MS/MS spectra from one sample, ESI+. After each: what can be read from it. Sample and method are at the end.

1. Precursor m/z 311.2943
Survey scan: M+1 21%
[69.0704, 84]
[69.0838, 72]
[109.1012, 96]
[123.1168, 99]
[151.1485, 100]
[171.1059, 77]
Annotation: The ion is C20H39O2+. It comes off at 3.3 min. Energy setting: 30.
Possible structures for C20H38O2 [M+H]+ (probability): CC(CCO)CCC1(C)C(C)CCC2(C)C1CCCC2(C)O, p=0.13; CC(C)C(O)C1CCC2C(C)(C)CCCC2(C)C1CCCO, p=0.05; not listed, p=0.82
Assigned peaks: 151.1485 = C11H19+; 123.1168 = C9H15+; 109.1012 = C8H13+; 69.0704 = C5H9+

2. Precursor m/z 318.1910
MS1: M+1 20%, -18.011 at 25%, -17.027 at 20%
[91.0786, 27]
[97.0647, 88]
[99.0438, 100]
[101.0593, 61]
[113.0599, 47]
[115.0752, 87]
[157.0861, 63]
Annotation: The ion is C15H28NO6+. It comes off at 3.3 min. Energy setting: 30.
Assigned peaks: 157.0861 = C8H13O3+; 115.0752 = C6H11O2+; 113.0599 = C6H9O2+; 101.0593 = C5H9O2+; 99.0438 = C5H7O2+; 97.0647 = C6H9O+

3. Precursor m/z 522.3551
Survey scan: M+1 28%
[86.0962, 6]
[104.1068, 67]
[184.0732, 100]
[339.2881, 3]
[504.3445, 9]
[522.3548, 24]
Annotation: lysophosphatidylcholine; LPC 18:1; C26H52NO7P; [M+H]+. Double-bond position and branching are not determined. It comes off at 3.3 min. Energy setting: 30.
Assigned peaks: 522.3548 = C26H53NO7P+ (precursor); 504.3445 = C26H51NO6P+ (H2O lost); 184.0732 = C5H15NO4P+; 104.1068 = C5H14NO+; 86.0962 = C5H12N+

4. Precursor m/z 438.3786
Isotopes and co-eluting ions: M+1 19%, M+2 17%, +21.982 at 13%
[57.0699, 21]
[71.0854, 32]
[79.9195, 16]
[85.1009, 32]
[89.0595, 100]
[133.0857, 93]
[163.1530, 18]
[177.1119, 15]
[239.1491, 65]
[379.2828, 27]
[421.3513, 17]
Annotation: Ion C23H52NO6+, likely [M+NH4]+ of C23H48O6; structure open. Likely class: Organooxygen compounds. It comes off at 3.3 min. Energy setting: 30.
Possible structures for C23H48O6 [M+NH4]+ (probability): 2-[2-[2-[2-(2-tridecoxyethoxy)ethoxy]ethoxy]ethoxy]ethanol, CCCCCCCCCCCCCOCCOCCOCCOCCOCCO, p=0.30; not listed, p=0.70
Assigned peaks: 421.3513 = C23H49O6+ (NH3 lost); 239.1491 = C10H23O6+; 85.1009 = C6H13+; 71.0854 = C5H11+; 57.0699 = C4H9+

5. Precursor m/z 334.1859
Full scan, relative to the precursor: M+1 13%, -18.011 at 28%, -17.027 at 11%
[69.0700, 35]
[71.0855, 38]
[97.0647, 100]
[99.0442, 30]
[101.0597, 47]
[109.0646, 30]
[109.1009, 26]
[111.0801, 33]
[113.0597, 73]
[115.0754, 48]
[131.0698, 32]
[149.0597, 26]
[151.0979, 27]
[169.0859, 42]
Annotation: The ion is C15H28NO7+. It comes off at 3.3 min. Energy setting: 30.
Assigned peaks: 169.0859 = C9H13O3+; 151.0979 = C9H13NO+•; 149.0597 = C9H9O2+; 131.0698 = C6H11O3+; 115.0754 = C6H11O2+; 113.0597 = C6H9O2+; 111.0801 = C7H11O+; 109.1009 = C8H13+; 109.0646 = C7H9O+; 101.0597 = C5H9O2+; 99.0442 = C5H7O2+; 97.0647 = C6H9O+; 71.0855 = C5H11+; 69.0700 = C5H9+

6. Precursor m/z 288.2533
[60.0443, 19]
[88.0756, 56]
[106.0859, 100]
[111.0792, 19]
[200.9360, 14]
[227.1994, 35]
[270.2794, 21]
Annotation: [M+H]+ of C16H33NO3: Lauryl diethanolamide, CCCCCCCCCCCC(=O)N(CCO)CCO, or an isomer much like it. Likely class: Fatty Acyls. It comes off at 3.3 min. Energy setting: 30.
Possible structures for C16H33NO3 [M+H]+ (probability): Lauryl diethanolamide, CCCCCCCCCCCC(=O)N(CCO)CCO, p=0.15; not listed, p=0.85
Assigned peaks: 227.1994 = C14H27O2+ (C2H7NO lost); 111.0792 = C7H11O+; 106.0859 = C4H12NO2+; 88.0756 = C4H10NO+; 60.0443 = C2H6NO+

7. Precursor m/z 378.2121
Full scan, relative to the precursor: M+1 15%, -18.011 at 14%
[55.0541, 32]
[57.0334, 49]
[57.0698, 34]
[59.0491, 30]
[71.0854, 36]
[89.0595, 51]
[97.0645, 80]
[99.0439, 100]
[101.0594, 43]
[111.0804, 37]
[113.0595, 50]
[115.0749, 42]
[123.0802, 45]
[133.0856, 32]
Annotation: Tentative composition C17H32NO8+. It comes off at 3.4 min. Energy setting: 30.
Assigned peaks: 133.0856 = C6H13O3+; 123.0802 = C8H11O+; 115.0749 = C6H11O2+; 113.0595 = C6H9O2+; 111.0804 = C7H11O+; 101.0594 = C5H9O2+; 99.0439 = C5H7O2+; 97.0645 = C6H9O+; 89.0595 = C4H9O2+; 71.0854 = C5H11+; 59.0491 = C3H7O+; 57.0698 = C4H9+; 57.0334 = C3H5O+; 55.0541 = C4H7+

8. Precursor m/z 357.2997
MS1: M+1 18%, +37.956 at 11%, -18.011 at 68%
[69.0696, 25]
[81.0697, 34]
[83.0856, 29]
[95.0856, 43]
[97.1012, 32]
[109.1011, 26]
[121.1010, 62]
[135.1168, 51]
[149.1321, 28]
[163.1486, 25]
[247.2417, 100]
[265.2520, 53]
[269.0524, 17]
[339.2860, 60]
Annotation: Ion C21H41O4+, likely [M+H]+ of C21H40O4; structure open. Likely class: Glycerolipids. It comes off at 3.4 min. Energy setting: 30.
Assigned peaks: 265.2520 = C18H33O+ (C3H8O3 lost); 247.2417 = C18H31+; 163.1486 = C12H19+; 149.1321 = C11H17+; 135.1168 = C10H15+; 121.1010 = C9H13+; 109.1011 = C8H13+; 97.1012 = C7H13+; 95.0856 = C7H11+; 83.0856 = C6H11+; 81.0697 = C6H9+; 69.0696 = C5H9+

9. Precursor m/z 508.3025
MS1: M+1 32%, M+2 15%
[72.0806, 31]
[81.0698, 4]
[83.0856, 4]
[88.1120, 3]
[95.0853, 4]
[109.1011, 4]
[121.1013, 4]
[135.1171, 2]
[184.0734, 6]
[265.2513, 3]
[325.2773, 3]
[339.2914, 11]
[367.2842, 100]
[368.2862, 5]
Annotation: The ion is C24H47NO8P+. Likely class: Glycerophospholipids. It comes off at 3.4 min. Energy setting: 30.
Assigned peaks: 367.2842 = C22H39O4+; 184.0734 = C5H15NO4P+; 109.1011 = C8H13+; 72.0806 = C4H10N+

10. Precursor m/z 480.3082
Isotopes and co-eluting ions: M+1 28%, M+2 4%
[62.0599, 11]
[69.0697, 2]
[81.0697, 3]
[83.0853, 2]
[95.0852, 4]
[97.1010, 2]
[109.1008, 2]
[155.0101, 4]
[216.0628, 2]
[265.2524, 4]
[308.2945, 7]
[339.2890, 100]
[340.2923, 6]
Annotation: Level 3: LPE 18:1 | C23H46NO7P | [M+H]+. The chain is known only by its carbons and double bonds. It comes off at 3.4 min. Energy setting: 30.
Assigned peaks: 339.2890 = C21H39O3+; 308.2945 = C20H38NO+; 155.0101 = C3H8O5P+; 62.0599 = C2H8NO+

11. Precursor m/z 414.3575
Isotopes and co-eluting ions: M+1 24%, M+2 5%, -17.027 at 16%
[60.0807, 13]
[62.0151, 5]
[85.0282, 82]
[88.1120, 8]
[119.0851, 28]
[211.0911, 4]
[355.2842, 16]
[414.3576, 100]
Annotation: Lipid: CAR 17:0 (C24H47NO4, [M+H]+). It comes off at 3.4 min. Energy setting: 30.
Assigned peaks: 414.3576 = C24H48NO4+ (precursor); 355.2842 = C21H39O4+ (C3H9N lost); 119.0851 = C9H11+; 88.1120 = C5H14N+; 85.0282 = C4H5O2+; 60.0807 = C3H10N+

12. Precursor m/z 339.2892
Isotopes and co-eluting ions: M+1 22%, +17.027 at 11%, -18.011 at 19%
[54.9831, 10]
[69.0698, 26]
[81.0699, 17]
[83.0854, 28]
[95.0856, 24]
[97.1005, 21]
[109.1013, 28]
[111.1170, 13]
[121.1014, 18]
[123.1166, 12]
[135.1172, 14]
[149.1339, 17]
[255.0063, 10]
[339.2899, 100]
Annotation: The ion is C21H39O3+. May be an in-source fragment. It comes off at 3.4 min. Energy setting: 30.
Assigned peaks: 339.2899 = C21H39O3+ (precursor); 135.1172 = C10H15+; 123.1166 = C9H15+; 121.1014 = C9H13+; 111.1170 = C8H15+; 109.1013 = C8H13+; 97.1005 = C7H13+; 95.0856 = C7H11+; 83.0854 = C6H11+; 81.0699 = C6H9+; 69.0698 = C5H9+

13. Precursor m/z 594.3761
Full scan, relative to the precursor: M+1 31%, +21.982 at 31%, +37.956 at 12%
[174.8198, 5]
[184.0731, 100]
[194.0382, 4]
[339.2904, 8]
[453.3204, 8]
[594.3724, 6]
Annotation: The ion is C29H57NO9P+. It comes off at 3.4 min. Energy setting: 30.
Assigned peaks: 594.3724 = C29H57NO9P+ (precursor); 453.3204 = C26H45O6+; 184.0731 = C5H15NO4P+

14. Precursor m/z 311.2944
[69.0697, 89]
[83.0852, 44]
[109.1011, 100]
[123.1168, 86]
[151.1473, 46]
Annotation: The ion is C20H39O2+. It comes off at 3.4 min. Energy setting: 30.
Assigned peaks: 151.1473 = C11H19+; 123.1168 = C9H15+; 109.1011 = C8H13+; 83.0852 = C6H11+; 69.0697 = C5H9+

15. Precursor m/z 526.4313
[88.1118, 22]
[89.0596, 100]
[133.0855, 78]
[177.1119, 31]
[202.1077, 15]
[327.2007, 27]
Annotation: The ion is C27H60NO8+. It comes off at 3.4 min. Energy setting: 30.
Assigned peaks: 327.2007 = C14H31O8+; 202.1077 = C9H16NO4+

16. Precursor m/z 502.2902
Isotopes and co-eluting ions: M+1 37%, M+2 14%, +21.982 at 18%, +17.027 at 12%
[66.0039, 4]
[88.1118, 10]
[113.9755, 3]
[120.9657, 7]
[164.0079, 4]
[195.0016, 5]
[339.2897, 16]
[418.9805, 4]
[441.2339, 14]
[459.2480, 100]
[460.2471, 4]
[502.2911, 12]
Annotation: C23H46NO7P, seen as [M+Na]+: LPE 18:1. The chain is known only by its carbons and double bonds. Belongs to lysophosphatidylethanolamine. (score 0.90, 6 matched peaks). It comes off at 3.4 min. Energy setting: 30.
Assigned peaks: 502.2911 = C23H46NNaO7P+ (precursor); 459.2480 = C21H41NaO7P+ (C2H5N lost); 339.2897 = C21H39O3+; 195.0016 = C3H9NaO6P+; 164.0079 = C2H8NNaO4P+

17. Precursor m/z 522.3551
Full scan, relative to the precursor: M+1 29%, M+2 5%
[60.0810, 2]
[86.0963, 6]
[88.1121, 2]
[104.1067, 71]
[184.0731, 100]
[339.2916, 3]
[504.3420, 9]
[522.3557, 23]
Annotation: Fragments are those of a lysophosphatidylcholine. Mass fits LPC 18:1, C26H52NO7P, as [M+H]+. It comes off at 3.4 min. Energy setting: 30.
Assigned peaks: 522.3557 = C26H53NO7P+ (precursor); 184.0731 = C5H15NO4P+; 104.1067 = C5H14NO+; 86.0963 = C5H12N+

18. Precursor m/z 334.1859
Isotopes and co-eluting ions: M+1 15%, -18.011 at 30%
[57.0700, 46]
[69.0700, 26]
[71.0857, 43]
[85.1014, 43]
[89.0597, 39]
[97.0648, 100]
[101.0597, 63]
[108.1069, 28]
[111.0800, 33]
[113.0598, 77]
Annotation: The ion is C15H28NO7+. It comes off at 3.4 min. Energy setting: 30.
Assigned peaks: 113.0598 = C6H9O2+; 111.0800 = C7H11O+; 101.0597 = C5H9O2+; 97.0648 = C6H9O+; 89.0597 = C4H9O2+; 85.1014 = C6H13+; 71.0857 = C5H11+; 69.0700 = C5H9+; 57.0700 = C4H9+

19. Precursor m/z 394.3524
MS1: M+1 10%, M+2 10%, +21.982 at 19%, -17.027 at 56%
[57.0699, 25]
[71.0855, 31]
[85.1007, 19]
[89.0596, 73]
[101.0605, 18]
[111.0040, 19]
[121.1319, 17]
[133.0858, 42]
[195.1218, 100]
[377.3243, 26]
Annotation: Ion C21H48NO5+, likely [M+NH4]+ of C21H44O5; structure open. It comes off at 3.4 min. Energy setting: 30.
Possible structures for C21H44O5 [M+NH4]+ (probability): 2-[2-[2-(2-tridecoxyethoxy)ethoxy]ethoxy]ethanol, CCCCCCCCCCCCCOCCOCCOCCOCCO, p=0.30; 2-[2-[2-[2-(11-methyldodecoxy)ethoxy]ethoxy]ethoxy]ethanol, CC(C)CCCCCCCCCCOCCOCCOCCOCCO, p=0.05; not listed, p=0.65
Assigned peaks: 377.3243 = C21H45O5+ (NH3 lost); 195.1218 = C8H19O5+; 101.0605 = C5H9O2+; 85.1007 = C6H13+; 71.0855 = C5H11+; 57.0699 = C4H9+

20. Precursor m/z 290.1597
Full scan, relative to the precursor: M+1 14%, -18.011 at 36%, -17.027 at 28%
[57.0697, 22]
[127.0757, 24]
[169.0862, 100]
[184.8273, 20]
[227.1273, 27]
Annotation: The ion is C13H24NO6+. It comes off at 3.4 min. Energy setting: 30.
Assigned peaks: 227.1273 = C12H19O4+ (CH5NO2 lost); 169.0862 = C9H13O3+; 127.0757 = C7H11O2+; 57.0697 = C4H9+

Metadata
Acquired on: Thermo Orbitrap ID-X Tribrid
Sample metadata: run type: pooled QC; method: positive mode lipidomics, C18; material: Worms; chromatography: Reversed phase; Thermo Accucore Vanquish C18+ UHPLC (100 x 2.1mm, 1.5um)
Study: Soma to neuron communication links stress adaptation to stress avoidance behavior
